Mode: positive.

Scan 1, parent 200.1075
15-100%: 91.0544 [C7H7+]; 105.0701 [C8H9+ (loss of C5H5NO)]; 200.1073 [C13H14NO+ (precursor)]
0-15%: 95.0857; 106.0734; 121.1013; 122.0600; 123.0807; 128.9506; 130.9666; 133.0646 [C9H9O+ (loss of C4H5N)]; 158.0963 [C11H12N+ (loss of C2H2O)]
Annotation: Composition C13H14NO+; not identified further. Confidence 1.00. RT = 244 s

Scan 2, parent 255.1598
15-100%: 109.1014 [C8H13+]; 123.0807; 137.0966 [C9H13O+]; 139.0759 [C8H11O2+]; 149.1329 [C11H17+]; 195.1385 [C12H19O2+ (loss of C2H4O2)]
0-15%: 57.0704 [C4H9+]; 95.0857 [C7H11+]; 97.0649 [C6H9O+]; 107.0858 [C8H11+]; 109.0653 [C7H9O+]; 121.1013 [C9H13+]; 135.1172 [C10H15+]; 151.1487 [C11H19+]; 159.1172 [C12H15+ (loss of C2H8O4)]; 167.1436 [C11H19O+ (loss of C3H4O3)]; 179.1074 [C11H15O2+ (loss of C3H8O2)]; 191.1428 [C13H19O+ (loss of CH2O2 + H2O)]
Annotation: Ion C14H23O4+, likely [M+H]+ of C14H22O4; structure open. Confidence 0.97. RT = 264 s

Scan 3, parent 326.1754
15-100%: 252.1386 [C17H18NO+ (loss of C3H6O2)]; 280.1700 [C19H22NO+ (loss of CH2O2)]; 281.1733; 308.1649 [C20H22NO2+ (loss of H2O)]; 326.1755 [C20H24NO3+ (precursor)]
0-15%: 253.1419; 282.1766; 309.1683
Annotation: Composition C20H24NO3+; not identified further. Confidence 0.97. RT = 277 s

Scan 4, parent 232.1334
15-100%: 97.0650 [C6H9O+]; 151.1485; 200.1076 [C13H14NO+ (loss of CH4O)]; 232.1331 [C14H18NO2+ (precursor)]
0-15%: 95.0856 [C7H11+]; 99.0440 [C5H7O2+]; 101.0598 [C5H9O2+]; 109.0654 [C7H9O+]; 109.1017 [C8H13+]; 115.0754 [C6H11O2+]; 123.0803; 147.0440 [C9H7O2+ (loss of C5H11N)]; 155.1066 [C9H15O2+ (loss of C5H3N)]; 172.1120 [C12H14N+ (loss of C2H4O2)]; 174.1277 [C12H16N+ (loss of C2H2O2)]; 201.0913 [C13H13O2+ (loss of CH5N)]; 201.1106; 214.1236 [C14H16NO+ (loss of H2O)]
Annotation: Ion C14H18NO2+, likely [M+H]+ of C14H17NO2; structure open. Confidence 0.72. RT = 249 s

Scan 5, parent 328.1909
15-100%: 300.1962 [C19H26NO2+ (loss of CO)]; 301.1995; 328.1911 [C20H26NO3+ (precursor)]
0-15%: 97.0647; 123.0805; 258.1489; 285.1726; 302.2018
Annotation: Composition C20H26NO3+; not identified further. Confidence 0.99. RT = 267 s

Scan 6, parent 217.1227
15-100%: 111.0443 [C6H7O2+]; 157.1015 [C12H13+ (loss of C2H4O2)]; 171.1171 [C13H15+ (loss of CH2O2)]; 189.1275 [C13H17O+ (loss of CO)]; 199.1131 [C14H15O+ (loss of H2O)]; 217.1204 [C14H17O2+ (precursor)]
0-15%: 83.0494 [C5H7O+]; 91.8903; 97.0651 [C6H9O+]; 123.0810; 131.0859 [C10H11+ (loss of C4H6O2)]; 133.0655 [C9H9O+ (loss of C5H8O)]; 155.0711; 156.0935; 158.1052; 173.1335 [C13H17+ (loss of CO2)]; 175.1123 [C12H15O+ (loss of C2H2O)]; 183.1021
Annotation: Composition C14H17O2+; not identified further. Confidence 1.00. RT = 276 s

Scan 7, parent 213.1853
15-100%: 69.0702 [C5H9+]; 81.0703 [C6H9+]; 83.0857 [C6H11+]; 95.0856 [C7H11+]; 97.1014 [C7H13+]; 107.0858 [C8H11+]; 109.0651 [C7H9O+]; 109.1014 [C8H13+]; 121.1016; 123.1170 [C9H15+ (loss of C4H10O2)]; 125.0966 [C8H13O+ (loss of C5H12O)]; 135.1171 [C10H15+ (loss of C3H10O2)]; 137.0964; 137.1328 [C10H17+ (loss of C3H8O2)]; 177.1642 [C13H21+ (loss of 2 H2O)]
0-15%: 85.0650 [C5H9O+]; 93.0699 [C7H9+]; 151.1487 [C11H19+ (loss of C2H6O2)]
Annotation: Ion C13H25O2+, likely [M+H]+ of C13H24O2; structure open. Confidence 0.98. RT = 283 s

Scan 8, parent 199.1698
15-100%: 69.0703 [C5H9+]; 81.0700 [C6H9+]; 83.0858 [C6H11+]; 95.0859 [C7H11+]; 107.0858 [C8H11+ (loss of C4H12O2)]; 121.1015 [C9H13+ (loss of C3H10O2)]; 123.0809; 123.1171 [C9H15+ (loss of C3H8O2)]; 128.9509; 135.1172 [C10H15+ (loss of C2H8O2)]; 137.1331 [C10H17+ (loss of C2H6O2)]; 139.1122 [C9H15O+ (loss of C3H8O)]; 163.1484 [C12H19+ (loss of 2 H2O)]
0-15%: 93.0698 [C7H9+]; 113.0962 [C7H13O+ (loss of C5H10O)]; 130.9668; 148.9773; 181.1593 [C12H21O+ (loss of H2O)]
Annotation: Ion C12H23O2+, likely [M+H]+ of C12H22O2; structure open. Confidence 1.00. RT = 261 s

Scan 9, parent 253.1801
15-100%: 109.1015 [C8H13+]; 121.1016 [C9H13+]; 137.0964 [C9H13O+]; 149.1329 [C11H17+]; 159.1171 [C12H15+ (loss of C3H10O3)]; 177.1276 [C12H17O+ (loss of C3H8O2)]; 253.1793 [C15H25O3+ (precursor)]
0-15%: 85.0284 [C4H5O2+]; 95.0856 [C7H11+]; 107.0857 [C8H11+]; 109.0652 [C7H9O+]; 111.0807 [C7H11O+]; 119.0857 [C9H11+]; 123.0808; 135.1169 [C10H15+]; 151.1484 [C11H19+]; 153.1275 [C10H17O+]; 167.1431 [C11H19O+ (loss of C4H6O2)]
Annotation: Ion C15H25O3+, likely [M+H]+ of C15H24O3; structure open. Confidence 0.89. RT = 264 s

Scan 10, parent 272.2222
15-100%: 95.0856 [C7H11+]; 107.0857 [C8H11+]; 109.1014 [C8H13+]; 111.0444 [C6H7O2+]; 113.0598 [C6H9O2+]; 121.1015 [C9H13+]; 167.1069; 177.1644 [C13H21+ (loss of C2H9NO3)]; 179.1431 [C12H19O+ (loss of C3H11NO2)]; 191.1800 [C14H23+ (loss of CH7NO3)]; 219.1746 [C15H23O+ (loss of 2 H2O + NH3)]; 237.1853 [C15H25O2+ (loss of H2O + NH3)]
0-15%: 135.1174 [C10H15+]; 151.1123; 163.1479 [C12H19+]; 175.1483 [C13H19+ (loss of C2H11NO3)]; 201.1649 [C15H21+ (loss of H9NO3)]; 238.1889
Annotation: Ion C15H30NO3+, likely [M+NH4]+ of C15H26O3; structure open. Confidence 0.97. RT = 285 s

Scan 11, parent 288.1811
15-100%: 55.0547 [C4H7+]; 81.0699 [C6H9+]; 95.0856 [C7H11+]; 97.0650 [C6H9O+]; 99.0443 [C5H7O2+]; 101.0597 [C5H9O2+]; 106.0864; 111.0444 [C6H7O2+]; 111.0809 [C7H11O+]; 113.0600 [C6H9O2+]; 115.0751 [C6H11O2+]; 121.1018 [C9H13+]; 123.0804; 125.0601 [C7H9O2+]; 137.0969 [C9H13O+]; 151.1125 [C10H15O+]; 179.1072 [C11H15O2+]; 242.1529
Annotation: Composition C14H26NO5+; not identified further. Confidence 1.00. RT = 288 s

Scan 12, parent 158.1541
15-100%: 102.0916 [C5H12NO+ (loss of C4H8)]; 158.1543 [C9H20NO+ (precursor)]
0-15%: 57.0705 [C4H9+]; 103.0949; 113.9642; 116.1075
Annotation: Ion C9H20NO+, likely [M+H]+ of C9H19NO; structure open. Confidence 0.98. RT = 255 s

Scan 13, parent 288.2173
15-100%: 69.0703 [C5H9+]; 83.0858 [C6H11+]; 95.0857 [C7H11+]; 97.0649 [C6H9O+]; 99.0443 [C5H7O2+]; 101.0598 [C5H9O2+]; 107.0856 [C8H11+]; 109.1016 [C8H13+]; 111.0807 [C7H11O+]; 113.0599 [C6H9O2+]; 115.0760 [C6H11O2+]; 123.0807; 149.1328 [C11H17+]; 179.1073; 189.1641 [C14H21+ (loss of CH9NO4)]; 217.1588 [C15H21O+ (loss of H9NO3)]; 235.1697 [C15H23O2+ (loss of 2 H2O + NH3)]; 253.1801 [C15H25O3+ (loss of H2O + NH3)]
Annotation: Ion C15H30NO4+, likely [M+NH4]+ of C15H26O4; structure open. Confidence 0.95. RT = 246 s

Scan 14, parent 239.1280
15-100%: 59.0497 [C3H7O+]; 105.0337 [C7H5O+]; 106.0372; 163.0756 [C10H11O2+ (loss of C3H8O2)]; 164.0790
0-15%: 57.0341 [C3H5O+]; 60.0530; 109.1016; 117.0909; 121.1012; 123.0439; 123.0807
Annotation: Ion C13H19O4+, likely [M+H]+ of C13H18O4; structure open. Confidence 0.96. RT = 243 s.
Chance of each structure for C13H18O4 [M+H]+: 2-[2-(2-methoxyethoxy)ethoxy]-1-phenylethanone, COCCOCCOCC(=O)c1ccccc1 0.14; 1-(2-hydroxypropoxy)propan-2-yl benzoate, CC(O)COCC(C)OC(=O)c1ccccc1 0.09; other 0.77

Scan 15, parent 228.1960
15-100%: 67.0547 [C5H7+]; 69.0703 [C5H9+]; 81.0701 [C6H9+]; 83.0859 [C6H11+]; 95.0857 [C7H11+]; 97.0650 [C6H9O+]; 97.1011 [C7H13+]; 107.0857 [C8H11+]; 109.0653 [C7H9O+]; 109.1015 [C8H13+]; 119.0859 [C9H11+]; 123.0807; 133.1015 [C10H13+ (loss of C3H13NO2)]; 147.1172 [C11H15+ (loss of C2H11NO2)]; 175.1486 [C13H19+ (loss of 2 H2O + NH3)]
0-15%: 55.0548 [C4H7+]; 93.0701 [C7H9+]; 105.0702 [C8H9+]
Annotation: Composition C13H26NO2+; not identified further. Class: Fatty Acyls. Confidence 1.00. RT = 255 s

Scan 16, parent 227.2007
15-100%: 55.0548 [C4H7+]; 69.0703 [C5H9+]; 81.0702 [C6H9+]; 83.0857 [C6H11+]; 95.0857 [C7H11+]; 107.0860 [C8H11+]; 109.0650 [C7H9O+]; 109.1014 [C8H13+]; 121.1015 [C9H13+]; 123.0807; 123.1169 [C9H15+]; 135.1171; 139.1124 [C9H15O+ (loss of C5H12O)]; 149.0966; 149.1326 [C11H17+ (loss of C3H10O2)]; 151.1485 [C11H19+ (loss of C3H8O2)]; 169.0864; 191.1800 [C14H23+ (loss of 2 H2O)]
Annotation: Composition C14H27O2+; not identified further. Confidence 1.00. RT = 303 s

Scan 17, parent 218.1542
15-100%: 131.0496 [C9H7O+ (loss of C5H13N)]; 218.1543 [C14H20NO+ (precursor)]
0-15%: 71.0860 [C5H11+]; 95.0857; 97.0648; 105.0705; 111.0443; 119.0853; 123.0805; 132.0529; 137.0968; 148.0763 [C9H10NO+ (loss of C5H10)]; 155.1070; 165.0917; 176.1078; 183.1022; 186.0918; 201.1121
Annotation: Composition C14H20NO+; not identified further. Confidence 1.00. RT = 282 s

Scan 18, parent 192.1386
15-100%: 119.0495 [C8H7O+ (loss of C4H11N)]; 192.1387 [C12H18NO+ (precursor)]
0-15%: 51.0482; 59.0496; 93.9622; 97.0651; 100.0758 [C5H10NO+ (loss of C7H8)]; 107.0857; 107.8767; 107.9669; 110.0090; 110.0608; 120.0529; 122.0604; 128.0196; 131.1632; 136.0756 [C8H10NO+ (loss of C4H8)]; 147.1169 [C11H15+ (loss of CH3NO)]
Annotation: Composition C12H18NO+; not identified further. Class: Benzene and substituted derivatives. Confidence 1.00. RT = 248 s

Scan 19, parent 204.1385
15-100%: 109.0651 [C7H9O+ (loss of C6H9N)]; 169.0862; 204.1388 [C13H18NO+ (precursor)]
0-15%: 81.0702 [C6H9+]; 91.0543 [C7H7+]; 95.0856 [C7H11+]; 105.0701 [C8H9+ (loss of C5H9NO)]; 117.0700 [C9H9+ (loss of C4H9NO)]; 123.0808; 126.0909 [C7H12NO+ (loss of C6H6)]; 136.1124 [C9H14N+ (loss of C4H4O)]; 141.0910; 145.1016 [C11H13+ (loss of C2H5NO)]; 148.0763 [C9H10NO+ (loss of C4H8)]; 159.1175 [C12H15+ (loss of CH3NO)]; 162.1285 [C11H16N+ (loss of C2H2O)]
Annotation: Composition C13H18NO+; not identified further. Confidence 0.99. RT = 243 s

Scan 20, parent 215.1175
15-100%: 123.0806; 215.1180 [C13H15N2O+ (precursor)]
0-15%: 55.0545 [C4H7+]; 57.0340 [C3H5O+]; 59.0496 [C3H7O+]; 67.0548 [C5H7+]; 70.0654 [C4H8N+]; 81.0701 [C6H9+]; 91.0541 [C7H7+]; 95.0856 [C7H11+]; 97.0650 [C6H9O+]; 99.0440; 105.0697 [C8H9+]; 109.0650 [C7H9O+]; 109.1012; 118.0651 [C8H8N+ (loss of C5H7NO)]; 121.1011 [C9H13+ (loss of C4H2N2O)]; 151.1482
Annotation: Ion C13H15N2O+, likely [M+H]+ of C13H14N2O; structure open. Confidence 0.94. RT = 254 s.
Chance of each structure for C13H14N2O [M+H]+: 4-benzylidene-2-propan-2-yl-1H-imidazol-5-one, CC(C)C1=NC(=Cc2ccccc2)C(=O)N1 0.17; 4-benzylidene-2-propyl-1H-imidazol-5-one, CCCC1=NC(=Cc2ccccc2)C(=O)N1 0.06; other 0.77

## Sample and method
Organism: Homo sapiens
Mass spectrometer: Q Exactive
Study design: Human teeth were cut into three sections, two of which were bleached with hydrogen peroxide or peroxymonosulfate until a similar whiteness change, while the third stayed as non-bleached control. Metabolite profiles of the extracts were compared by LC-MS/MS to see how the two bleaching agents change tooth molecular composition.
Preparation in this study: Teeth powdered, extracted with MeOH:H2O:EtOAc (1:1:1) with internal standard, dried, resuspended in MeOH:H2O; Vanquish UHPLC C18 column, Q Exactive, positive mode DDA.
Material: tooth crown (enamel and dentin)
Method: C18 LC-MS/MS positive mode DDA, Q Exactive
Treatment: peroxymonosulfate bleaching
Study: phase 3 300 human teeth samples
